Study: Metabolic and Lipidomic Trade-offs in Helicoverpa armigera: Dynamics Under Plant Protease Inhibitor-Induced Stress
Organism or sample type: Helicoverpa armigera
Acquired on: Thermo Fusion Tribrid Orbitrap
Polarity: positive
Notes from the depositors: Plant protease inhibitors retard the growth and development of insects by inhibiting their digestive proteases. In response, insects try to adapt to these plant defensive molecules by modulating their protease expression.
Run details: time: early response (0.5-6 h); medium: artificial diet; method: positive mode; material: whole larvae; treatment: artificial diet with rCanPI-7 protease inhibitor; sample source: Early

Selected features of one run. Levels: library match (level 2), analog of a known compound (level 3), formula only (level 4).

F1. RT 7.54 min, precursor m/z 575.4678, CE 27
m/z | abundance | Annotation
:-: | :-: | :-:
81.069 | 4690 | C6H9+
95.085 | 7510 | C7H11+
109.100 | 3970 | C8H13+
123.116 | 2932 | C9H15+
135.116 | 1890 | C10H15+
137.132 | 2362 | C10H17+
159.116 | 1967 | C12H15+
277.215 | 3953 | C18H29O2+
279.230 | 10000 | C18H31O2+
575.464 | 2384 | precursor
Assignment: Best ion formula, uncertain: C36H63O5+. Estimated probability 0.69.

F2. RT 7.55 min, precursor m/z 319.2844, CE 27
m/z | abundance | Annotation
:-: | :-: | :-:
81.069 | 1580 | C6H9+
83.085 | 2485 | C6H11+
85.101 | 6108 | C6H13+
95.085 | 1492 | C7H11+
97.101 | 1558 | C7H13+
103.075 | 10000 | C5H11O2+
109.100 | 1940 | C8H13+
123.116 | 1428 | C9H15+ (loss of C9H24O4)
139.148 | 966 | C10H19+ (loss of C8H20O4)
153.111 | 677 | 
Assignment: Ion C18H39O4+, likely [M+H]+ of C18H38O4; structure open. Class: Organooxygen compounds. Estimated probability 0.92.
Candidates for C18H38O4 [M+H]+, with the chance of each: 1-[2-[2-(2-methoxyethoxy)ethoxy]ethoxy]undecane, CCCCCCCCCCCOCCOCCOCCOC 11% | none of these 89%

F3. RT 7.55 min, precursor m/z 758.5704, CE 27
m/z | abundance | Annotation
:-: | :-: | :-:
86.096 | 275 | 
184.072 | 10000 | C5H15NO4P+
758.568 | 264 | precursor
Assignment: [M+H]+ of PC 34:2, C42H80NO8P (rule-based lipid annotation).

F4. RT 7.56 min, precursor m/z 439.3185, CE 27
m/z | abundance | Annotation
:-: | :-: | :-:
81.069 | 930 | C6H9+
83.010 | 461 | C2H4NaO2+
89.059 | 280 | 
95.085 | 257 | 
121.100 | 296 | 
133.085 | 455 | 
239.147 | 245 | 
240.151 | 293 | 
379.294 | 10000 | C25H40NaO+ (loss of C2H4O2)
439.313 | 5903 | precursor
Assignment: Ion C27H44NaO3+, likely [M+Na]+ of C27H44O3; structure open. Class: Prenol lipids. Estimated probability 0.94.
Candidates for C27H44O3 [M+Na]+, with the chance of each: CC(=O)OCC=C(C)CCC=C(C)CCC(=O)C(C)CCC=C(C)CCC=C(C)C 20% | CC(=O)OCC=C(C)CCC=C(C)C(O)CC=C(C)CCC=C(C)CCC=C(C)C 5% | none of these 75%

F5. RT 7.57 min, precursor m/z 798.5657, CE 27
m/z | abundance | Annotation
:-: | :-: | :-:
86.096 | 268 | 
184.072 | 10000 | C5H15NO4P+
780.546 | 211 | 
Assignment: [M+H]+ of PC 36:4;O, C44H80NO9P. Estimated probability 0.98.

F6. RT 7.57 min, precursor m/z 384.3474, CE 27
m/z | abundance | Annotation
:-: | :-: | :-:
83.085 | 1746 | C6H11+
95.085 | 1720 | C7H11+
97.101 | 2356 | C7H13+
109.101 | 1440 | C8H13+
111.116 | 1620 | C8H15+
135.116 | 1747 | C10H15+
149.132 | 1720 | C11H17+
303.302 | 4116 | C22H39+ (loss of CH7NO3)
321.313 | 4624 | C22H41O+ (loss of CH5NO2)
338.339 | 10000 | C22H44NO+ (loss of CH2O2)
Assignment: Ion C23H46NO3+, likely [M+H]+ of C23H45NO3; structure open. Estimated probability 0.98.
Candidates for C23H45NO3 [M+H]+, with the chance of each: 23-amino-23-oxotricosanoic acid, NC(=O)CCCCCCCCCCCCCCCCCCCCCC(=O)O 14% | none of these 86%

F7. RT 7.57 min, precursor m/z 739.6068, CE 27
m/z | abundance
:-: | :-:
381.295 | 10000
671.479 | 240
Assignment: No annotation.

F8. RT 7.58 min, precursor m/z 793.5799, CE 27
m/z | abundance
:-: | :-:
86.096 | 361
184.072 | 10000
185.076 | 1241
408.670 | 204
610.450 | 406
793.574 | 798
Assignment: No confident match or formula.

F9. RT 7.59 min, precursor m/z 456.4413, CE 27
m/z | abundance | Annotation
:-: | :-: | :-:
85.028 | 103 | 
200.200 | 3555 | C12H26NO+
218.210 | 150 | C12H28NO2+
228.231 | 577 | C14H30NO+
255.230 | 439 | C16H31O2+
283.261 | 2996 | C18H35O2+ (loss of C10H23NO)
456.438 | 10000 | precursor
Assignment: Ion C28H58NO3+; neutral C28H57NO3, RDBE 1; structure open.

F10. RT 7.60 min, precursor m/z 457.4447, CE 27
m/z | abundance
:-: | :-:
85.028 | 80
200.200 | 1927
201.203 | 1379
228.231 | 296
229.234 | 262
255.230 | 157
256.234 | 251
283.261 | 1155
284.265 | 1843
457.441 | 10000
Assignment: No confident match or formula.

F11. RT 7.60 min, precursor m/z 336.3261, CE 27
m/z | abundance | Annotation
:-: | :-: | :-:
81.069 | 7485 | C6H9+
83.085 | 5688 | C6H11+
95.085 | 10000 | C7H11+
97.101 | 5308 | C7H13+
103.075 | 6084 | 
109.101 | 7065 | C8H13+
123.116 | 4971 | C9H15+
301.287 | 5103 | C22H37+ (loss of H2O + NH3)
319.298 | 9824 | C22H39O+ (loss of NH3)
336.324 | 4604 | precursor
Assignment: Ion C22H42NO+, likely [M+H]+ of C22H41NO; structure open. Estimated probability 0.93.

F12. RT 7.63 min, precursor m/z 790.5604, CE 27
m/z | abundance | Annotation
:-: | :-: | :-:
86.096 | 285 | 
133.085 | 228 | 
184.072 | 10000 | C5H15NO4P+
790.557 | 257 | precursor
Assignment: Ion C42H81NO10P+, likely [M+H]+ of C42H80NO10P; structure open. Class: Glycerophospholipids. Estimated probability 0.94.

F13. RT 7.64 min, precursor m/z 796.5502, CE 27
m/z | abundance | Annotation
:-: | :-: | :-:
86.096 | 227 | 
184.072 | 10000 | C5H15NO4P+
613.472 | 221 | 
655.487 | 464 | C34H72O9P+ (loss of C10H7N)
796.548 | 281 | precursor
Assignment: Ion C44H79NO9P+, likely [M+H]+ of C44H78NO9P; structure open. Estimated probability 0.94.

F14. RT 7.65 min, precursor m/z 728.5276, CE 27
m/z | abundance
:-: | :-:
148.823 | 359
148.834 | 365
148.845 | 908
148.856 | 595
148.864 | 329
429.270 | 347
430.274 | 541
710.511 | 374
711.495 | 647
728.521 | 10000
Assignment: No confident match or formula.

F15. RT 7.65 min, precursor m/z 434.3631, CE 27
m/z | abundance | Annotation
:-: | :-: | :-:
81.069 | 4023 | C6H9+
95.085 | 4568 | C7H11+
107.085 | 3428 | C8H11+
109.101 | 10000 | C8H13+
119.085 | 2350 | C9H11+
121.100 | 3987 | C9H13+
123.116 | 2825 | C9H15+
127.111 | 3032 | C8H15O+
135.116 | 3247 | C10H15+
149.132 | 3330 | C11H17+
Assignment: Ion C27H48NO3+, likely [M+NH4]+ of C27H44O3; structure open. Class: Prenol lipids. Estimated probability 0.75.
Candidates for C27H44O3 [M+NH4]+, with the chance of each: Secalciferol, C=C1CCC(O)CC1=CC=C1CCCC2(C)C1CCC2C(C)CCC(O)C(C)(C)O 11% | none of these 89%

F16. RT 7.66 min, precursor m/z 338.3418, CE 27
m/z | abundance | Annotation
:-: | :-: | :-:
83.085 | 8242 | C6H11+
95.085 | 7271 | C7H11+
97.101 | 10000 | C7H13+
109.101 | 5264 | C8H13+
111.116 | 5298 | C8H15+
135.116 | 6348 | C10H15+
149.132 | 5127 | C11H17+ (loss of C11H27NO)
303.302 | 6782 | C22H39+ (loss of H2O + NH3)
321.312 | 6074 | C22H41O+ (loss of NH3)
338.339 | 9219 | precursor
Assignment: Ion formula C22H44NO+; adduct and structure open. Class: Fatty Acyls. Estimated probability 1.00.

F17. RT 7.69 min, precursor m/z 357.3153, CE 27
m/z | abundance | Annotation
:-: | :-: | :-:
81.069 | 2280 | C6H9+
95.085 | 2991 | C7H11+
107.085 | 1967 | C8H11+
109.101 | 10000 | C8H13+
121.100 | 2445 | C9H13+
123.116 | 2007 | C9H15+
127.111 | 3191 | C8H15O+
135.116 | 2118 | C10H15+
149.132 | 1979 | C11H17+
357.313 | 2375 | precursor
Assignment: Level 3: related to the [M+H-H2O]+ ion of 24(S)-hydroxycholesterol, CC(C)C(O)CCC(C)C1CCC2C3CC=C4CC(O)CCC4(C)C3CCC12C, with -C2H4 (-28.0313 Da). (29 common, 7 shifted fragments) That gives C25H41O+. The scaffold is a hypothesis.

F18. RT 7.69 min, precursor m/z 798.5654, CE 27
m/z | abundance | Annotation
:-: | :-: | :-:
184.072 | 10000 | C5H15NO4P+
657.505 | 342 | 
Assignment: [M+H]+ of PC 36:4;O, C44H80NO9P. Estimated probability 0.98.

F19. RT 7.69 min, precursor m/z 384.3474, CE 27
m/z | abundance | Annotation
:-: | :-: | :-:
83.085 | 1565 | C6H11+
95.085 | 1644 | C7H11+
97.101 | 2357 | C7H13+
109.101 | 1595 | C8H13+
111.116 | 1696 | C8H15+
135.116 | 1740 | C10H15+
149.132 | 1680 | C11H17+
303.302 | 3972 | C22H39+ (loss of CH7NO3)
321.313 | 4666 | C22H41O+ (loss of CH5NO2)
338.339 | 10000 | C22H44NO+ (loss of CH2O2)
Assignment: Ion C23H46NO3+, likely [M+H]+ of C23H45NO3; structure open. Estimated probability 0.98.
Candidates for C23H45NO3 [M+H]+, with the chance of each: 23-amino-23-oxotricosanoic acid, NC(=O)CCCCCCCCCCCCCCCCCCCCCC(=O)O 14% | none of these 86%

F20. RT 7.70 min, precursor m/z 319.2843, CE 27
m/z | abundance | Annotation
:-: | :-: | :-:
83.085 | 2450 | C6H11+
85.101 | 6133 | C6H13+
87.080 | 623 | C5H11O+
89.059 | 943 | 
95.085 | 1569 | C7H11+
97.101 | 1088 | C7H13+
103.075 | 10000 | C5H11O2+
109.101 | 1141 | C8H13+
Assignment: Ion C18H39O4+, likely [M+H]+ of C18H38O4; structure open. Class: Organooxygen compounds. Estimated probability 0.95.
Candidates for C18H38O4 [M+H]+, with the chance of each: 1-[2-[2-(2-methoxyethoxy)ethoxy]ethoxy]undecane, CCCCCCCCCCCOCCOCCOCCOC 11% | none of these 89%

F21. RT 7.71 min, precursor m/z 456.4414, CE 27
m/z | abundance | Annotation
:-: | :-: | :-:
85.028 | 81 | 
200.200 | 3569 | C12H26NO+
218.210 | 125 | 
228.231 | 505 | C14H30NO+
255.230 | 403 | C16H31O2+
283.261 | 3042 | C18H35O2+ (loss of C10H23NO)
456.438 | 10000 | precursor
Assignment: Formula C28H57NO3 ([M+H]+), rings plus double bonds: 1. No structure assigned.

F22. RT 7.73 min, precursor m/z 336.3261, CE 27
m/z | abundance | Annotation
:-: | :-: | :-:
81.069 | 5005 | C6H9+
83.085 | 7876 | C6H11+
95.085 | 10000 | C7H11+
97.101 | 5991 | C7H13+
103.075 | 8838 | 
109.101 | 6987 | C8H13+
123.116 | 4502 | C9H15+
301.287 | 5186 | C22H37+ (loss of H2O + NH3)
319.297 | 8169 | C22H39O+ (loss of NH3)
336.324 | 5146 | precursor
Assignment: Ion C22H42NO+, likely [M+H]+ of C22H41NO; structure open. Estimated probability 0.92.

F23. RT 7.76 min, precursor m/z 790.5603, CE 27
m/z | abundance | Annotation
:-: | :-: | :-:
89.059 | 892 | 
133.085 | 649 | 
184.072 | 10000 | C5H15NO4P+
185.076 | 204 | 
790.553 | 256 | precursor
Assignment: Ion C42H81NO10P+, likely [M+H]+ of C42H80NO10P; structure open. Class: Glycerophospholipids. Estimated probability 0.92.

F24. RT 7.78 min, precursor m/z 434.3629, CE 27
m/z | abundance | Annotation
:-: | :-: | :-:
81.069 | 3323 | C6H9+
95.085 | 3997 | C7H11+
107.085 | 2742 | C8H11+
109.101 | 10000 | C8H13+
121.100 | 3423 | C9H13+
123.116 | 2683 | C9H15+
127.111 | 2297 | C8H15O+
133.100 | 2311 | C10H13+
135.116 | 2566 | C10H15+
149.132 | 2727 | C11H17+
Assignment: Ion C27H48NO3+, likely [M+NH4]+ of C27H44O3; structure open. Class: Prenol lipids. Estimated probability 0.75.
Candidates for C27H44O3 [M+NH4]+, with the chance of each: Secalciferol, C=C1CCC(O)CC1=CC=C1CCCC2(C)C1CCC2C(C)CCC(O)C(C)(C)O 11% | none of these 89%

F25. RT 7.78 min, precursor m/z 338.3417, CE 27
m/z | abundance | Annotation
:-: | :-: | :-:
81.069 | 4414 | C6H9+
83.085 | 7007 | C6H11+
95.085 | 5991 | C7H11+
97.101 | 8438 | C7H13+
109.101 | 4612 | C8H13+
111.116 | 5034 | C8H15+
135.116 | 6035 | C10H15+
303.303 | 6616 | C22H39+ (loss of H2O + NH3)
321.313 | 5039 | C22H41O+ (loss of NH3)
338.339 | 10000 | precursor
Assignment: FA 22:1 amide, C22H43NO, [M+H]+ (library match). The chain is known only by its carbons and double bonds. Class: fatty acid amide.

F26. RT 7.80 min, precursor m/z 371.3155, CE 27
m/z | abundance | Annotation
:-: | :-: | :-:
83.049 | 386 | C5H7O+
101.059 | 3838 | C5H9O2+
111.043 | 8062 | C6H7O2+
129.054 | 10000 | C6H9O3+
147.064 | 5498 | C6H11O4+
354.342 | 465 | 
Assignment: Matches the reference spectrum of Di(2-ethylhexyl) adipate. Formula C22H42O4, ion [M+H]+, structure CCCCC(CC)COC(=O)CCCCC(=O)OCC(CC)CCCC.

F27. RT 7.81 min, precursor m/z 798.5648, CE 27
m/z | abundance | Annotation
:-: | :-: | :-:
86.096 | 279 | 
184.072 | 10000 | C5H15NO4P+
780.549 | 286 | 
Assignment: [M+H]+ of PC 36:4;O, C44H80NO9P. Estimated probability 0.98.

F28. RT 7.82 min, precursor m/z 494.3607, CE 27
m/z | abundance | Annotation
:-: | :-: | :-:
142.025 | 203 | 
155.009 | 753 | C3H8O5P+
322.345 | 10000 | C22H44N+ (loss of C3H9O6P)
340.355 | 5781 | C22H46NO+ (loss of C3H7O5P)
420.320 | 962 | C22H47NO4P+ (loss of C3H6O2)
476.347 | 3682 | C25H51NO5P+ (loss of H2O)
494.357 | 3760 | precursor
Assignment: [M+H]+ of LPE O-20:1, C25H52NO6P. Estimated probability 0.91.

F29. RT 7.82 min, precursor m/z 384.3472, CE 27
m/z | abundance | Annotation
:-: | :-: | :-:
81.070 | 1193 | C6H9+
83.085 | 1779 | C6H11+
95.085 | 1355 | C7H11+
97.101 | 2595 | C7H13+
111.116 | 1685 | C8H15+
135.116 | 1493 | C10H15+
149.132 | 1234 | C11H17+
303.302 | 3870 | C22H39+ (loss of CH7NO3)
321.313 | 4456 | C22H41O+ (loss of CH5NO2)
338.339 | 10000 | C22H44NO+ (loss of CH2O2)
Assignment: Ion C23H46NO3+, likely [M+H]+ of C23H45NO3; structure open. Estimated probability 0.93.
Candidates for C23H45NO3 [M+H]+, with the chance of each: 23-amino-23-oxotricosanoic acid, NC(=O)CCCCCCCCCCCCCCCCCCCCCC(=O)O 13% | none of these 87%

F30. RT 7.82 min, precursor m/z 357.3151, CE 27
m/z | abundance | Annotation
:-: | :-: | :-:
81.069 | 2673 | C6H9+
95.085 | 3577 | C7H11+
107.085 | 2209 | C8H11+
109.101 | 10000 | C8H13+
121.100 | 2489 | C9H13+
123.116 | 1725 | C9H15+
127.111 | 3071 | C8H15O+
135.116 | 1896 | C10H15+
149.132 | 2064 | C11H17+
357.313 | 2134 | precursor
Assignment: Ion formula C25H41O+; adduct and structure open. Estimated probability 0.99.

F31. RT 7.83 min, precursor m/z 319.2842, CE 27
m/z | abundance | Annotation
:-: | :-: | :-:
83.085 | 2498 | C6H11+
85.101 | 5645 | C6H13+
89.059 | 565 | 
97.101 | 1674 | C7H13+
101.937 | 546 | 
103.075 | 10000 | C5H11O2+
185.125 | 580 | 
292.330 | 597 | 
302.143 | 549 | 
Assignment: Ion C18H39O4+, likely [M+H]+ of C18H38O4; structure open. Estimated probability 0.95.
Candidates for C18H38O4 [M+H]+, with the chance of each: 1-[2-[2-(2-methoxyethoxy)ethoxy]ethoxy]undecane, CCCCCCCCCCCOCCOCCOCCOC 11% | none of these 89%

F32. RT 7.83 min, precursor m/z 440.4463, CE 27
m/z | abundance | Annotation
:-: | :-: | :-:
184.205 | 3186 | C12H26N+
202.215 | 874 | C12H28NO+
212.236 | 5923 | C14H30N+
230.246 | 1509 | C14H32NO+
240.267 | 328 | C16H34N+
255.230 | 3367 | C16H31O2+ (loss of C12H27N)
283.261 | 1637 | C18H35O2+ (loss of C10H23N)
340.319 | 406 | C21H42NO2+ (loss of C7H16)
405.371 | 787 | 
440.443 | 10000 | precursor
Assignment: Best ion formula, uncertain: C28H58NO2+. Class: Fatty Acyls. Estimated probability 0.88.

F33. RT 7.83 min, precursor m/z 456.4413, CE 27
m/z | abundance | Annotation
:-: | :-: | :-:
85.028 | 116 | 
200.200 | 3325 | C12H26NO+
218.210 | 137 | C12H28NO2+
228.231 | 566 | C14H30NO+
255.230 | 446 | C16H31O2+
283.261 | 2881 | C18H35O2+ (loss of C10H23NO)
456.438 | 10000 | precursor
Assignment: Best formula C28H57NO3 as [M+H]+; not identified further.

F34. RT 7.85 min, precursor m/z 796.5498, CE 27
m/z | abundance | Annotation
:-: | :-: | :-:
86.096 | 288 | 
184.072 | 10000 | C5H15NO4P+
796.544 | 335 | precursor
Assignment: Ion C44H79NO9P+, likely [M+H]+ of C44H78NO9P; structure open. Class: Glycerophospholipids. Estimated probability 0.96.

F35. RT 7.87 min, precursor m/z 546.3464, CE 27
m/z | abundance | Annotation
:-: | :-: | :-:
137.059 | 10000 | C8H9O2+
217.015 | 3044 | C8H9O5S+
Assignment: Ion C28H52NO7S+, likely [M+NH4]+ of C28H48O7S; structure open. Estimated probability 0.95.

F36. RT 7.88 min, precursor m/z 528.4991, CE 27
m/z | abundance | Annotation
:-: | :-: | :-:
245.056 | 116 | 
255.230 | 126 | C16H31O2+
256.262 | 1667 | C16H34NO+
510.485 | 228 | C32H64NO3+ (loss of H2O)
528.495 | 10000 | precursor
Assignment: Ion formula C32H66NO4+; adduct and structure open. Estimated probability 0.95.

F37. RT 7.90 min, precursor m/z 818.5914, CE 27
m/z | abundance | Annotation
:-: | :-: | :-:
86.096 | 371 | 
184.072 | 10000 | C5H15NO4P+
635.460 | 1558 | C34H68O8P+ (loss of C10H17NO2)
759.452 | 320 | 
818.587 | 412 | precursor
Assignment: [M+H]+ of PC 36:2;O2, C44H84NO10P. Estimated probability 0.90.

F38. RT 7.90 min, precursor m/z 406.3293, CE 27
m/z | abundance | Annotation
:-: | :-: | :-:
360.294 | 211 | 
360.321 | 10000 | C22H43NNaO+ (loss of CH2O2)
406.326 | 5977 | precursor
Assignment: Ion formula C23H45NNaO3+; adduct and structure open. Estimated probability 0.92.
Candidates for C23H45NO3 [M+Na]+, with the chance of each: Serinolamide A, CCCCCCCCCCCCCC=CCCC(=O)N(C)C(CO)COC 26% | none of these 74%
